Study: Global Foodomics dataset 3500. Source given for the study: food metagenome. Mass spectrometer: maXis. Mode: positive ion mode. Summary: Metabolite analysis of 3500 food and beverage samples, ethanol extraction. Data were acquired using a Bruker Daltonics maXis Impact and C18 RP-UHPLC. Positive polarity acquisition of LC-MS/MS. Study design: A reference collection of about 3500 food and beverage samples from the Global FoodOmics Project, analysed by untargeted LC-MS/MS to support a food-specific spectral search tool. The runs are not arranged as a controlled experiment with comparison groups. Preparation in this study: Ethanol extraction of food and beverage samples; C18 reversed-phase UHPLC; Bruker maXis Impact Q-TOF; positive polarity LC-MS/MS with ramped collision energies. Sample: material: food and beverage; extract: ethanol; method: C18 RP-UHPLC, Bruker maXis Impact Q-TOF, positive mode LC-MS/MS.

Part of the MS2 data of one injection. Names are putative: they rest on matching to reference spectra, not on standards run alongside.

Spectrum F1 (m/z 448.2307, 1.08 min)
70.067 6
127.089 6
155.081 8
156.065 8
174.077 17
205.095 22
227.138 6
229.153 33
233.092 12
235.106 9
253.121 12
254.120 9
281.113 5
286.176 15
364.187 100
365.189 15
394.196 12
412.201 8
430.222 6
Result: Unknown.

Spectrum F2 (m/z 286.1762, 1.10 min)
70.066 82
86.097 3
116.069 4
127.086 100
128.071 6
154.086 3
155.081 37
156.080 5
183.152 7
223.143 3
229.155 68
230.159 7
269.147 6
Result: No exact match. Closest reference: diprotin A, CCC(C)C(N)C(=O)N1CCCC1C(=O)NC(C(=O)O)C(C)CC ([M+H]+ 342.2387), shifted by -56.0626 (-C4H8). That gives C13H23N3O4 ([M+H]+). The formula is firmer than the structure.
Annotated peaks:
- 229.155 = C11H21N2O3+ (C2H3NO lost)
- 155.081 = C7H11N2O2+ (C6H13NO2 lost)
- 127.086 = C6H11N2O+ (C7H13NO3 lost)
- 86.097 = C5H12N+
- 70.066 = C4H8N+

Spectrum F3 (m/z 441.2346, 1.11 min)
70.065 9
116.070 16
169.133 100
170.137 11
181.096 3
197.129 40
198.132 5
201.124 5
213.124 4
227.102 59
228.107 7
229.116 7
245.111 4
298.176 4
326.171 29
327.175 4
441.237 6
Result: Ion C20H33N4O7+, likely [M+H]+ of C20H32N4O7; structure open. Class: Polypeptides. Estimated probability 0.99.
Annotated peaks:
- 441.237 = C20H33N4O7+ precursor
- 326.171 = C15H24N3O5+ (C5H9NO2 lost)
- 227.102 = C10H15N2O4+
- 201.124 = C9H17N2O3+
- 197.129 = C10H17N2O2+
- 169.133 = C9H17N2O+
- 116.070 = C5H10NO2+
- 70.065 = C4H8N+
Candidates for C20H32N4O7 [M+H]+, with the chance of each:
- CC(C)C(NC(=O)C1CCCN1)C(=O)NC(CCC(=O)O)C(=O)N1CCCC1C(=O)O (in silico) 0.22
- none of these 0.78

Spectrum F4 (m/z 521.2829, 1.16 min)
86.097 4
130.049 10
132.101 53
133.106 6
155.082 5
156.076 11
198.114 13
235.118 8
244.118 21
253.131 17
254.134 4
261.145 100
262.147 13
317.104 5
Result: Composition C22H41N4O10+; not identified further. Class: Carboxylic acids and derivatives. Estimated probability 0.99.
Annotated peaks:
- 261.145 = C11H21N2O5+
- 244.118 = C11H18NO5+
- 198.114 = C10H16NO3+
- 156.076 = C6H10N3O2+
- 155.082 = C7H11N2O2+
- 132.101 = C6H14NO2+
- 130.049 = C5H8NO3+

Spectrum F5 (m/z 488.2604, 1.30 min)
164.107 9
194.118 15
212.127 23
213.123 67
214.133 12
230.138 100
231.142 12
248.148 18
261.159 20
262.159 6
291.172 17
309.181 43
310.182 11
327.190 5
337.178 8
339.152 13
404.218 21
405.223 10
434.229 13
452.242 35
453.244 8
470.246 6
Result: Ion C22H38N3O9+, likely [M+H]+ of C22H37N3O9; structure open. Estimated probability 0.94.
Annotated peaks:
- 470.246 = C22H36N3O8+ (H2O lost)
- 452.242 = C22H34N3O7+ (2 H2O lost)
- 434.229 = C22H32N3O6+ (3 H2O lost)
- 404.218 = C21H30N3O5+ (CH8O4 lost)
- 327.190 = C16H27N2O5+ (C6H11NO4 lost)
- 309.181 = C16H25N2O4+ (C6H13NO5 lost)
- 261.159 = C15H21N2O2+
- 248.148 = C11H22NO5+
- 230.138 = C11H20NO4+
- 214.133 = C13H16N3+
- 213.123 = C10H17N2O3+
- 212.127 = C11H18NO3+
- 194.118 = C11H16NO2+
- 164.107 = C10H14NO+
Candidates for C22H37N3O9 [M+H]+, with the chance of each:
- CC(C)CC(NCC(=O)C(O)C(O)C(O)CO)C(=O)N1CCCC1C(=O)N1CCCC1C(=O)O (in silico) 0.10
- CCC(C)C(NCC(=O)C(O)C(O)C(O)CO)C(=O)N1CCCC1C(=O)N1CCCC1C(=O)O (in silico) 0.06
- none of these 0.84

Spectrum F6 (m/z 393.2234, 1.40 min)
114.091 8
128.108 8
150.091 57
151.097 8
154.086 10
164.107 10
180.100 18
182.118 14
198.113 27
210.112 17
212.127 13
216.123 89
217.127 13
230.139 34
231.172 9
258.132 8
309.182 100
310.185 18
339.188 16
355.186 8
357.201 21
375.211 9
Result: Ion C17H33N2O8+, likely [M+H]+ of C17H32N2O8; structure open. Class: Carboxylic acids and derivatives. Estimated probability 0.97.
Annotated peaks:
- 375.211 = C17H31N2O7+ (H2O lost)
- 357.201 = C17H29N2O6+ (2 H2O lost)
- 309.182 = C16H25N2O4+ (CH8O4 lost)
- 258.132 = C12H20NO5+ (C5H13NO3 lost)
- 230.139 = C11H20NO4+ (C6H13NO4 lost)
- 216.123 = C10H18NO4+ (C7H15NO4 lost)
- 212.127 = C11H18NO3+ (C6H15NO5 lost)
- 210.112 = C11H16NO3+ (C6H17NO5 lost)
- 198.113 = C10H16NO3+ (C7H17NO5 lost)
- 182.118 = C10H16NO2+
- 164.107 = C10H14NO+
- 154.086 = C8H12NO2+
- 150.091 = C9H12NO+
- 128.108 = C7H14NO+
- 114.091 = C6H12NO+

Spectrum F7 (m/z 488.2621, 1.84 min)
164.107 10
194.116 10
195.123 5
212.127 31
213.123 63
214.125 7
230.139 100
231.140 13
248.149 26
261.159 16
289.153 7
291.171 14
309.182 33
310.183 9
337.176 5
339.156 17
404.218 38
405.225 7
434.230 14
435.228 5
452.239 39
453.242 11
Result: Ion C22H38N3O9+, likely [M+H]+ of C22H37N3O9; structure open. Estimated probability 0.94.
Annotated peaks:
- 452.239 = C22H34N3O7+ (2 H2O lost)
- 434.230 = C22H32N3O6+ (3 H2O lost)
- 404.218 = C21H30N3O5+ (CH8O4 lost)
- 337.176 = C17H25N2O5+ (C5H13NO4 lost)
- 261.159 = C15H21N2O2+
- 248.149 = C11H22NO5+
- 230.139 = C11H20NO4+
- 213.123 = C10H17N2O3+
- 212.127 = C11H18NO3+
- 195.123 = C8H19O5+
- 194.116 = C11H16NO2+
- 164.107 = C10H14NO+
Candidates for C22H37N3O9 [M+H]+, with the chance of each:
- CC(C)CC(NCC(=O)C(O)C(O)C(O)CO)C(=O)N1CCCC1C(=O)N1CCCC1C(=O)O (in silico) 0.10
- CCC(C)C(NCC(=O)C(O)C(O)C(O)CO)C(=O)N1CCCC1C(=O)N1CCCC1C(=O)O (in silico) 0.06
- none of these 0.84

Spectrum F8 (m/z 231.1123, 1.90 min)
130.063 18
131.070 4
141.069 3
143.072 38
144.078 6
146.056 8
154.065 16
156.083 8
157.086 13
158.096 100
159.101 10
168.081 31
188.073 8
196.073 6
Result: Neutral formula C13H14N2O2 ([M+H]+); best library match Tetrahydroharman-3-carboxylic acid, SMILES CC1NC(C(=O)O)Cc2c1[nH]c1ccccc21. Belongs to Alkaloids and derivatives > Harmala alkaloids.
Annotated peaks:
- 168.081 = C12H10N+ (CH5NO2 lost)
- 158.096 = C11H12N+ (C2H3NO2 lost)
- 154.065 = C11H8N+ (C2H7NO2 lost)

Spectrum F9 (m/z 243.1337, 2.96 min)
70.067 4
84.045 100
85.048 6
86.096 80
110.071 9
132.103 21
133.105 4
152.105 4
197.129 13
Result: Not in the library, but it fragments like Pyroglutamylvaline (CC(C)C(NC(=O)C1CCC(=O)N1)C(=O)O) offset by +14.0157 = +CH2. That gives C11H18N2O4 ([M+H]+). Most simply one more CH2 (methylated form or homolog), position undetermined. The formula is firmer than the structure.
Annotated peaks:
- 197.129 = C10H17N2O2+ (CH2O2 lost)
- 132.103 = C6H14NO2+ (C5H5NO2 lost)
- 86.096 = C5H12N+ (C6H7NO4 lost)
- 84.045 = C4H6NO+ (C7H13NO3 lost)

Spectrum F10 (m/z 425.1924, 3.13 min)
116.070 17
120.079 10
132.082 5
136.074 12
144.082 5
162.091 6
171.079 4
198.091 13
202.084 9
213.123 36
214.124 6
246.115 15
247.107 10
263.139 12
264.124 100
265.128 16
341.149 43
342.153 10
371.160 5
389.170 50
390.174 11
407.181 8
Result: Ion C20H29N2O8+, likely [M+H]+ of C20H28N2O8; structure open. Class: Carboxylic acids and derivatives. Estimated probability 0.97.
Annotated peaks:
- 407.181 = C20H27N2O7+ (H2O lost)
- 389.170 = C20H25N2O6+ (2 H2O lost)
- 371.160 = C20H23N2O5+ (3 H2O lost)
- 341.149 = C19H21N2O4+ (CH8O4 lost)
- 264.124 = C14H18NO4+ (C6H11NO4 lost)
- 263.139 = C14H19N2O3+ (C6H10O5 lost)
- 247.107 = C13H15N2O3+ (C7H14O5 lost)
- 213.123 = C10H17N2O3+
- 198.091 = C13H12NO+
- 162.091 = C10H12NO+
- 136.074 = C8H10NO+
- 120.079 = C8H10N+
- 116.070 = C5H10NO2+
Candidates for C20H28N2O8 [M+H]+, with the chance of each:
- O=C(CNC(Cc1ccccc1)C(=O)N1CCCC1C(=O)O)C(O)C(O)C(O)CO (in silico) 0.19
- O=C(O)C1CCCN1C(=O)C(Cc1ccccc1)NCC1(O)OC(CO)C(O)C1O (in silico) 0.04
- none of these 0.77

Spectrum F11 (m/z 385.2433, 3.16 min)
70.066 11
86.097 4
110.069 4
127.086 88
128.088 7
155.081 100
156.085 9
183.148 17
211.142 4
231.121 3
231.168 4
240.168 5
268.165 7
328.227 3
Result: Ion C18H33N4O5+, likely [M+H]+ of C18H32N4O5; structure open. Class: Polypeptides. Estimated probability 0.97.
Annotated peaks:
- 268.165 = C13H22N3O3+ (C5H11NO2 lost)
- 183.148 = C10H19N2O+
- 155.081 = C7H11N2O2+
- 127.086 = C6H11N2O+
- 70.066 = C4H8N+
Candidates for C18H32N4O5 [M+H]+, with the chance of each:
- CCC(C)C(NC(=O)C1CCCN1C(=O)CN)C(=O)NC(C(=O)O)C(C)C (in silico) 0.13
- CC(C)CC(NC(=O)C1CCCN1C(=O)CN)C(=O)NC(C(=O)O)C(C)C (in silico) 0.03
- none of these 0.84

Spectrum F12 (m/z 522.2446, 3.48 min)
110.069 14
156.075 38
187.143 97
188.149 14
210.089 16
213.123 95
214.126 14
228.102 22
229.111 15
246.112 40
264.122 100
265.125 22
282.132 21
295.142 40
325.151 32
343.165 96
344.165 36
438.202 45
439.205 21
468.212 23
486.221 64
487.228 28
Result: Ion C25H36N3O9+, likely [M+H]+ of C25H35N3O9; structure open. Class: Carboxylic acids and derivatives. Estimated probability 0.90.
Annotated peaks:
- 486.221 = C25H32N3O7+ (2 H2O lost)
- 468.212 = C25H30N3O6+ (3 H2O lost)
- 438.202 = C24H28N3O5+ (CH8O4 lost)
- 343.165 = C19H23N2O4+ (C6H13NO5 lost)
- 325.151 = C13H25O9+ (C12H11N3 lost)
- 295.142 = C18H19N2O2+
- 282.132 = C14H20NO5+
- 264.122 = C14H18NO4+
- 246.112 = C14H16NO3+
- 228.102 = C14H14NO2+
- 213.123 = C10H17N2O3+
- 210.089 = C14H12NO+
- 187.143 = C9H19N2O2+
- 156.075 = C6H10N3O2+
Candidates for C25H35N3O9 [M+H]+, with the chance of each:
- O=C(CNC(Cc1ccccc1)C(=O)N1CCCC1C(=O)N1CCCC1C(=O)O)C(O)C(O)C(O)CO (in silico) 0.14
- O=C(O)C1CCCN1C(=O)C1CCCN1C(=O)C(Cc1ccccc1)NCC1(O)OC(CO)C(O)C1O (in silico) 0.04
- none of these 0.82

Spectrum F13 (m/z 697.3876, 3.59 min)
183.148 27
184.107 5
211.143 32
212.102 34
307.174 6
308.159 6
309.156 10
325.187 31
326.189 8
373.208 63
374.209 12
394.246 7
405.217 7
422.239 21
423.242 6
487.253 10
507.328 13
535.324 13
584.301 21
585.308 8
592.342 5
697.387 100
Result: Ion C31H53N8O10+, likely [M+H]+ of C31H52N8O10; structure open. Estimated probability 0.97.
Annotated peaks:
- 697.387 = C31H53N8O10+ precursor
- 592.342 = C28H46N7O7+ (C3H7NO3 lost)
- 585.308 = C27H45N4O10+ (C4H8N4 lost)
- 584.301 = C25H42N7O9+ (C6H11NO lost)
- 212.102 = C9H14N3O3+
- 211.143 = C11H19N2O2+
- 184.107 = C8H14N3O2+

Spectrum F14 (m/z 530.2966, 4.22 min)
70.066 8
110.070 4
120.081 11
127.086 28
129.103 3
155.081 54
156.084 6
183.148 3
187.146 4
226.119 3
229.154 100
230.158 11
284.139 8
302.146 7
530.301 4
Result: Ion C27H40N5O6+, likely [M+H]+ of C27H39N5O6; structure open. Class: Polypeptides. Estimated probability 0.98.
Annotated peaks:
- 530.301 = C27H40N5O6+ precursor
- 302.146 = C11H20N5O5+
- 284.139 = C16H18N3O2+
- 229.154 = C11H21N2O3+
- 155.081 = C7H11N2O2+
- 127.086 = C6H11N2O+
- 120.081 = C8H10N+
- 70.066 = C4H8N+
Candidates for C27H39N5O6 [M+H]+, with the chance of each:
- CCC(C)C(NC(=O)C1CCCN1C(=O)C(Cc1ccccc1)NC(=O)C1CCCN1C(=O)CN)C(=O)O 0.49
- CC(C)CC(NC(=O)C1CCCN1C(=O)C(Cc1ccccc1)NC(=O)C1CCCN1C(=O)CN)C(=O)O 0.21
- none of these 0.30

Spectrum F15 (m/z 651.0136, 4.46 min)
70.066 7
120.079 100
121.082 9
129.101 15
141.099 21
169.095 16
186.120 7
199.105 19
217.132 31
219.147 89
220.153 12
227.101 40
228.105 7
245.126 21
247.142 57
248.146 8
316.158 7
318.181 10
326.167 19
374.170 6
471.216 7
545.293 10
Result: No confident match or formula.

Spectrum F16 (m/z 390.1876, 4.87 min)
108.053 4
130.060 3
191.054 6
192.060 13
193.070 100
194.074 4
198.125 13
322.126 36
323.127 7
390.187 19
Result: Unknown.

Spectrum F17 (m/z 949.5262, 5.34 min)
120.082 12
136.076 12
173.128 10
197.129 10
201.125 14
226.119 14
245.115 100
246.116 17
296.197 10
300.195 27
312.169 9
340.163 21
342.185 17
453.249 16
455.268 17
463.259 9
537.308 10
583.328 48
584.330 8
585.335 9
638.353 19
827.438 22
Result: Not annotated.

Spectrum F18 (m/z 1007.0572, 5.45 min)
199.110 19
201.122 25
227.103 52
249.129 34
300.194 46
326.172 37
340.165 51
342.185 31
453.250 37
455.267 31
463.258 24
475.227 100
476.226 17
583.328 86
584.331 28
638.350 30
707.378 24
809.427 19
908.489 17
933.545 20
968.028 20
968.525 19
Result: Unknown.

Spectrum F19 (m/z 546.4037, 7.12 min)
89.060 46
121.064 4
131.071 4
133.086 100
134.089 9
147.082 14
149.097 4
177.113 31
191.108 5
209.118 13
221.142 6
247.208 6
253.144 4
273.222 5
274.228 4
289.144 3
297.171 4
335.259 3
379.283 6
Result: Ion C29H56NO8+, likely [M+NH4]+ of C29H52O8; structure open. Class: Benzene and substituted derivatives. Estimated probability 0.97.
Annotated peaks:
- 273.222 = C19H29O+
- 253.144 = C14H21O4+
- 209.118 = C12H17O3+
- 191.108 = C12H15O2+
- 149.097 = C10H13O+
Candidates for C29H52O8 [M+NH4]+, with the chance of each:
- CCCCCCC(C)(C)c1ccc(OCCOCCOCCOCCOCCOCCOCCO)cc1 0.31
- CCCCCCCCCc1ccc(OCCOCCOCCOCCOCCOCCOCCO)cc1 0.23
- none of these 0.46

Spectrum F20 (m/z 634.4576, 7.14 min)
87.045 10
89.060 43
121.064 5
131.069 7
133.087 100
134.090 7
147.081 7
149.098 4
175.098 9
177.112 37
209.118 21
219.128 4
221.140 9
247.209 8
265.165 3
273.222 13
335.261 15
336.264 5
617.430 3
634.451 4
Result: C33H60O10, [M+NH4]+: Nonoxynol-9 or an isomer (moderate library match). CCCCCCCCCc1ccc(OCCOCCOCCOCCOCCOCCOCCOCCOCCO)cc1. Class: Phenol ethers.
Annotated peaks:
- 634.451 = C33H64NO10+ precursor
- 617.430 = C33H61O10+ (NH3 lost)
- 273.222 = C19H29O+
- 221.140 = C10H21O5+
- 209.118 = C12H17O3+
- 177.112 = C8H17O4+
- 147.081 = C10H11O+
- 133.087 = C6H13O3+
- 121.064 = C8H9O+
- 89.060 = C4H9O2+
- 87.045 = C4H7O2+

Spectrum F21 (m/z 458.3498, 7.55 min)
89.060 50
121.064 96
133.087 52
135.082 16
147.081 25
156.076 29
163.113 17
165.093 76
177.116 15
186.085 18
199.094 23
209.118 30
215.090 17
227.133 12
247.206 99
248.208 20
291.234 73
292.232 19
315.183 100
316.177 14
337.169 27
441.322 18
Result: Composition C25H48NO6+; not identified further. Class: Benzene and substituted derivatives. Estimated probability 1.00.
Annotated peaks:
- 441.322 = C25H45O6+ (NH3 lost)
- 316.177 = C15H26NO6+ (C10H22 lost)
- 315.183 = C16H27O6+ (C9H21N lost)
- 247.206 = C17H27O+
- 215.090 = C10H15O5+
- 209.118 = C12H17O3+
- 147.081 = C10H11O+
- 121.064 = C8H9O+

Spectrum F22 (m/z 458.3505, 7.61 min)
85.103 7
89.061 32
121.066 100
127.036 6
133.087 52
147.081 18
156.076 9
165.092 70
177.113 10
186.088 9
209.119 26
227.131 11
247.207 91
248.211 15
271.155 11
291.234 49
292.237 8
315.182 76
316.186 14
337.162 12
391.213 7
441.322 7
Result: Composition C25H48NO6+; not identified further. Class: Benzene and substituted derivatives. Estimated probability 1.00.
Annotated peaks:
- 441.322 = C25H45O6+ (NH3 lost)
- 315.182 = C16H27O6+ (C9H21N lost)
- 271.155 = C14H23O5+ (C11H25NO lost)
- 247.207 = C17H27O+
- 165.092 = C10H13O2+
- 147.081 = C10H11O+
- 121.066 = C8H9O+
